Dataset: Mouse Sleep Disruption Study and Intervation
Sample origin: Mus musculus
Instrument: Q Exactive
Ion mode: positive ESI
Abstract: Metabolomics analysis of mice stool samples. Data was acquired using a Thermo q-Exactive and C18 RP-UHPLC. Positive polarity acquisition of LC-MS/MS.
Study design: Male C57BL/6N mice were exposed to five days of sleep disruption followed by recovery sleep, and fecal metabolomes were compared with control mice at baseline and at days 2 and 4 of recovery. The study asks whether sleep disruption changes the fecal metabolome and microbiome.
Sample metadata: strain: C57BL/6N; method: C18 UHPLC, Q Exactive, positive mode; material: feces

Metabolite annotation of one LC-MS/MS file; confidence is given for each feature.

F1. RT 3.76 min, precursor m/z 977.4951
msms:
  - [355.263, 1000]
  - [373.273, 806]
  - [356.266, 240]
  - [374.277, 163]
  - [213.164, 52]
Ion formula C48H81O16S2+; adduct and structure open. Likely class: Steroids and steroid derivatives.
Possible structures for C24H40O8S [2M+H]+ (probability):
  Cholic acid 3-sulfate, CC(CCC(=O)O)C1CCC2C3C(O)CC4CC(OS(=O)(=O)O)CCC4(C)C3CC(O)C12C 13%
  other 87%

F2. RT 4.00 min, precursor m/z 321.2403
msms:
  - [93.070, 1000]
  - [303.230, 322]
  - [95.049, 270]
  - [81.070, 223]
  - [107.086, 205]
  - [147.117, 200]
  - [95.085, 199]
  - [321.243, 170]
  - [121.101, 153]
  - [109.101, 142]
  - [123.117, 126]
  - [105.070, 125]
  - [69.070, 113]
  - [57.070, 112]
Fragments: 303.230 C20H31O2+, 147.117 C11H15+, 107.086 C8H11+, 95.049 C6H7O+, 93.070 C7H9+, 81.070 C6H9+. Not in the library, but it fragments like FA 18:4 offset by +44.0262 = +C2H4O. (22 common, 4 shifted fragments) That gives C20H32O3 ([M+H]+). The scaffold is a hypothesis.

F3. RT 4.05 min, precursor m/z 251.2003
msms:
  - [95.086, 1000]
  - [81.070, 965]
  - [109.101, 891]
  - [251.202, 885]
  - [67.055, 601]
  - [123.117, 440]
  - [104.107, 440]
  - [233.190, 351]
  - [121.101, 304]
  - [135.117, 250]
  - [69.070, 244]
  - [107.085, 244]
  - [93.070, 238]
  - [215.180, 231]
Fragments: 233.190 C16H25O+, 123.117 C9H15+, 109.101 C8H13+, 95.086 C7H11+, 81.070 C6H9+, 67.055 C5H7+. Ion formula C16H27O2+; adduct and structure open. Likely class: Fatty Acyls.

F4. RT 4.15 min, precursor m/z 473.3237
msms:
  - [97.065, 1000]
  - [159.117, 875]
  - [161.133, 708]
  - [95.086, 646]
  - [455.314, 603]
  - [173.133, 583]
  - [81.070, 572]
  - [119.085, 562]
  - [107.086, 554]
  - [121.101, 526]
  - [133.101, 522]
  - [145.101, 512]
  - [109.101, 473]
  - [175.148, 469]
Fragment formulas: 455.314 C29H43O4+, 173.133 C13H17+, 161.133 C12H17+, 159.117 C12H15+, 97.065 C6H9O+, 95.086 C7H11+. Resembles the [M+H-H2O]+ spectrum of Asiatic Acid (CC1CCC2(C(=O)O)CCC3(C)C(=CCC4C5(C)CC(O)C(O)C(C)(CO)C5CCC43C)C2C1C, m/z 471.3469); the precursor differs by +O -CH2. 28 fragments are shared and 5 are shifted. Ion formula C29H45O5+. The formula is firmer than the structure.

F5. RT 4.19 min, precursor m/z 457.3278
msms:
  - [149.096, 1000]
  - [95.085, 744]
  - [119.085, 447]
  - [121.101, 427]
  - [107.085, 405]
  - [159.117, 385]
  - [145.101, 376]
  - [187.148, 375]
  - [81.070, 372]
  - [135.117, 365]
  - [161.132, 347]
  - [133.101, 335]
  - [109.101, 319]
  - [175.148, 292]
Peaks explained: 149.096 C10H13O+, 95.085 C7H11+. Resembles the [M+H]+ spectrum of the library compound (CC1(C(=O)O)CCC2(C)CCC3(C)C(=C2C1)CC(=O)C1C2(C)CCC(=O)C(C)(C)C2CCC13C, m/z 469.3312); the precursor differs by -C. (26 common, 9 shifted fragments) Likely C29H44O4, observed as [M+H]+. The link is tentative.

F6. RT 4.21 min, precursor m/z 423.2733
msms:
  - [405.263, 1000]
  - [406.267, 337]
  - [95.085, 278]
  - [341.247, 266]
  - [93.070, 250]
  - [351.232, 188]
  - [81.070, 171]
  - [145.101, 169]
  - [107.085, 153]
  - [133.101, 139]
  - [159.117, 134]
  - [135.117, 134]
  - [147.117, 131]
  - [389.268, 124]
Assigned ions: 405.263 C24H37O5+, 341.247 C23H33O2+, 95.085 C7H11+, 93.070 C7H9+. Ion C24H39O6+, likely [M+H]+ of C24H38O6; structure open.

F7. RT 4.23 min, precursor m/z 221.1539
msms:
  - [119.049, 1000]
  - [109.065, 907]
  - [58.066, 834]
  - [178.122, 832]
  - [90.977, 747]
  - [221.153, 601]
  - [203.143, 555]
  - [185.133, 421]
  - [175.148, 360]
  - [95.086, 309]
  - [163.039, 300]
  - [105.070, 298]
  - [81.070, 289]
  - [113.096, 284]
Main product ions: 119.049 C8H7O+, 109.065 C7H9O+. Ion formula C14H21O2+; adduct and structure open.

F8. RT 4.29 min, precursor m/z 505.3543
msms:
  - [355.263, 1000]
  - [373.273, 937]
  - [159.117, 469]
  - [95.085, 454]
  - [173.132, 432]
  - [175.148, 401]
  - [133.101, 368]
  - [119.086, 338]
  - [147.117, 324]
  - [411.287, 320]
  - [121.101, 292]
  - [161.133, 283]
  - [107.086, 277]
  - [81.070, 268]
Main product ions: 373.273 C24H37O3+, 355.263 C24H35O2+, 159.117 C12H15+, 95.085 C7H11+. Ion C30H49O6+, likely [M+H]+ of C30H48O6; structure open. Likely class: Prenol lipids.
Possible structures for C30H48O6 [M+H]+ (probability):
  Myrianthic acid, CC1CCC2(C(=O)O)CCC3(C)C(=CCC4C5(C)CC(O)C(O)C(C)(CO)C5CCC43C)C2C1(C)O 11%
  1,2,3,19-Tetrahydroxyurs-12-en-28-oic acid, CC1CCC2(C(=O)O)CCC3(C)C(=CCC4C5(C)C(O)C(O)C(O)C(C)(C)C5CCC43C)C2C1(C)O 3%
  other 86%

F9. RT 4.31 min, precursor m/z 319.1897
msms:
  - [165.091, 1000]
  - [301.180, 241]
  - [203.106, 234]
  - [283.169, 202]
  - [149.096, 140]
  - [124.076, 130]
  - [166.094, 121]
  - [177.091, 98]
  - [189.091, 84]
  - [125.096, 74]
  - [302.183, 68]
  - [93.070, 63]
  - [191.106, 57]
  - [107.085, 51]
Peaks explained: 301.180 C19H25O3+, 203.106 C13H15O2+, 165.091 C10H13O2+. Ion formula C19H27O4+; adduct and structure open.

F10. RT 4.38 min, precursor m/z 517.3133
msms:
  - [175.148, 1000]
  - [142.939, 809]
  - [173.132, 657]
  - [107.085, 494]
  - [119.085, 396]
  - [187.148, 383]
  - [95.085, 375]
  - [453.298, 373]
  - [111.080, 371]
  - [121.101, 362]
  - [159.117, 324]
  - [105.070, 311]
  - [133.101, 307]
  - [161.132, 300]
Ion C30H45O7+, likely [M+H]+ of C30H44O7; structure open. Likely class: Prenol lipids.

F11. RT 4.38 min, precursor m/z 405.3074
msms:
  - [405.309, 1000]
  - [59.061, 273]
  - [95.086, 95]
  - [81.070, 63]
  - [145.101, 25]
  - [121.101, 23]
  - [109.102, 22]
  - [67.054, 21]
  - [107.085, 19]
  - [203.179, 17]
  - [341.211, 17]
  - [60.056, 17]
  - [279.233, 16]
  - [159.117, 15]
Ion C22H42N2NaO3+, likely [M+Na]+ of C22H42N2O3; structure open. This ion alone may not settle the call.

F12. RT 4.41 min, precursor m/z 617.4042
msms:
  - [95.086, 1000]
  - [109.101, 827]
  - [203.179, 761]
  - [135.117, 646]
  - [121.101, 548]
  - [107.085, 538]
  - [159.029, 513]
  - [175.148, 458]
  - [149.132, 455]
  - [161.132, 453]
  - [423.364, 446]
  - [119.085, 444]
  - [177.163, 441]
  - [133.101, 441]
Fragment formulas: 203.179 C15H23+, 135.117 C10H15+, 109.101 C8H13+, 95.086 C7H11+. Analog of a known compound (CC(=O)OCC1(C)C(OC(C)=O)CCC2(C)CC3CCC4C(=CC(=O)C5C(C)(C)C(OC(C)=O)CCC45C)CC3(C)CC21); mass difference +18.0106, +H2O. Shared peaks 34, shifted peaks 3. That gives C36H57O8+. Likely change: water added: a hydrated form, or a less dehydrated ion of the same compound.

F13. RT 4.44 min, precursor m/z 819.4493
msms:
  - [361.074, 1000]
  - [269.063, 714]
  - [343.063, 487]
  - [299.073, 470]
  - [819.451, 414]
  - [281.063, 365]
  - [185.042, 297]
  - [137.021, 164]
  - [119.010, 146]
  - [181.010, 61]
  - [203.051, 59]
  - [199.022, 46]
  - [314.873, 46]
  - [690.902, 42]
Main product ions: 269.063 C10H14NaO7+, 185.042 C6H10NaO5+, 137.021 C5H6NaO3+, 119.010 C5H4NaO2+. Ion C42H68NaO14+, likely [M+Na]+ of C42H68O14; structure open. Likely class: Prenol lipids.
Possible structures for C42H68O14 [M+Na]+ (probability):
  Soyasaponin III, CC1(C)CC(O)C2(C)CCC3(C)C(=CCC4C5(C)CCC(OC6OC(C(=O)O)C(O)C(O)C6OC6OC(CO)C(O)C(O)C6O)C(C)(CO)C5CCC43C)C2C1 47%
  CC1(C)CCC2(CO)C(O)CC3(C)C(=CCC4C5(C)CCC(OC6OC(C(=O)O)C(O)C(O)C6OC6OC(CO)C(O)C(O)C6O)C(C)(C)C5CCC43C)C2C1 5%
  CC1(C)CCC2(C(=O)O)CCC3(C)C(CCC4C5(C)CCCC(C)(OC6OC(C(=O)O)C(O)C(O)C6OC6OC(CO)C(O)C(O)C6O)C5CCC43C)C2(C)C1 4%
  other 44%

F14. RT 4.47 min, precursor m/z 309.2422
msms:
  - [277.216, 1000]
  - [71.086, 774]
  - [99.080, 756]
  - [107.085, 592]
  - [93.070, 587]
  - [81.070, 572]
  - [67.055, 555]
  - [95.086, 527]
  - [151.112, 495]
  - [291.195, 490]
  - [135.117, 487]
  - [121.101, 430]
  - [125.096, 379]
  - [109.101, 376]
Fragments: 277.216 C18H29O2+, 107.085 C8H11+, 99.080 C6H11O+, 93.070 C7H9+, 81.070 C6H9+, 71.086 C5H11+. Ion formula C19H33O3+; adduct and structure open.

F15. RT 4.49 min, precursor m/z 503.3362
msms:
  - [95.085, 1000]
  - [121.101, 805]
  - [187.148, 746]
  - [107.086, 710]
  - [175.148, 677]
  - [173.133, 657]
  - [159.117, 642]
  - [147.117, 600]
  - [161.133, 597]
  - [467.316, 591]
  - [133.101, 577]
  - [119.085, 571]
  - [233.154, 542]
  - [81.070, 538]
Main product ions: 187.148 C14H19+, 107.086 C8H11+, 95.085 C7H11+. Ion C30H47O6+, likely [M+H]+ of C30H46O6; structure open.

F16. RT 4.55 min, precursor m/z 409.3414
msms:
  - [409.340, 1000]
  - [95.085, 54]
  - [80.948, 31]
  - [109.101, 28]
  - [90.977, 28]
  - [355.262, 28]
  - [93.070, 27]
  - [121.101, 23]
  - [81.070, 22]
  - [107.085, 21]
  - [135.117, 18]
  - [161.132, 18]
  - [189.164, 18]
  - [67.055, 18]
Ion C22H46N2NaO3+, likely [M+Na]+ of C22H46N2O3; structure open. This ion alone may not settle the call.

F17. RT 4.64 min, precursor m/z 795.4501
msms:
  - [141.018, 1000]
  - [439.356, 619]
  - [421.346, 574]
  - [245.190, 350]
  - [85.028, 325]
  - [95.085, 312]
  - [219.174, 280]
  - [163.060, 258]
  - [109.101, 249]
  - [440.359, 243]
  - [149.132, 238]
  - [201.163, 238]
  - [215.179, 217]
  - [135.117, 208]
Fragments: 439.356 C30H47O2+, 141.018 C6H5O4+, 85.028 C4H5O2+. C42H66O14, [M+H]+: Olean-12-en-28-oic acid, 3-[(3-O-beta-D-glucopyranosyl-beta-D-glucopyranuronosyl)oxy]-, (3beta)- or an isomer (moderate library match). CC1(C)CCC2(C(=O)O)CCC3(C)C(=CCC4C5(C)CCC(OC6OC(C(=O)O)C(O)C(OC7OC(CO)C(O)C(O)C7O)C6O)C(C)(C)C5CCC43C)C2C1 Ambiguous: Wedelin (CC1(C)CCC2(C(=O)OC3OC(CO)C(O)C(O)C3O)CCC3(C)C(=CCC4C5(C)CCC(OC6OC(C(=O)O)C(O)C(O)C6O)C(C)(C)C5CCC43C)C2C1) fits too. Belongs to Lipids and lipid-like molecules / Prenol lipids.

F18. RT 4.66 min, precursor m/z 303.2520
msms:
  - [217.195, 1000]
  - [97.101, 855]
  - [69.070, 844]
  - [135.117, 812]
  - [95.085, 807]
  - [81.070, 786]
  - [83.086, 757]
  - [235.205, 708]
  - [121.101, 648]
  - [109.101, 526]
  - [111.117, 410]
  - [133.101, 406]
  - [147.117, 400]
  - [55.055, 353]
Assigned ions: 217.195 C16H25+, 97.101 C7H13+. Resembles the [M+H]+ spectrum of Nephrosteranic acid (CCCCCCCCCCCC1OC(=O)C(C)C1C(=O)O, m/z 299.2217); the precursor differs by +H4. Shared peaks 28, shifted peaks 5. That gives C17H34O4 ([M+H]+). The formula is firmer than the structure.

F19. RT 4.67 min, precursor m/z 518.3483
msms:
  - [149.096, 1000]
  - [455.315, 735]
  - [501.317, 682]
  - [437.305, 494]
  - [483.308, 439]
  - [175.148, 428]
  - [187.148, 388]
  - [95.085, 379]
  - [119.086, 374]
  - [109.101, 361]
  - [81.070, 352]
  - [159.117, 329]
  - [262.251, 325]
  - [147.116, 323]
Fragments: 501.317 C30H45O6+, 455.315 C29H43O4+, 149.096 C10H13O+. Ion formula C30H48NO6+; adduct and structure open.

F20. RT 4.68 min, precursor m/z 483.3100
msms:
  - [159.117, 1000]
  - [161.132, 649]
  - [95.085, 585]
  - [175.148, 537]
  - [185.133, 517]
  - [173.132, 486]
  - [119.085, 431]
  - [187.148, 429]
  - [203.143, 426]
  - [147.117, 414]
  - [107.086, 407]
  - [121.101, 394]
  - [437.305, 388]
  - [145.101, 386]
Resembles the [M+H]+ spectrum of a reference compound (C#CCOC(=O)C1(C)CCC2(C)CCC3(C)C(=C2C1)CC(=O)C1C2(C)CCC(OC(C)=O)C(C)(C)C2CCC13C, m/z 551.3731); the precursor differs by -C5H8. (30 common, 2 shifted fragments) Formula C30H42O5, [M+H]+. The scaffold is a hypothesis. Possibly an in-source product of F19.
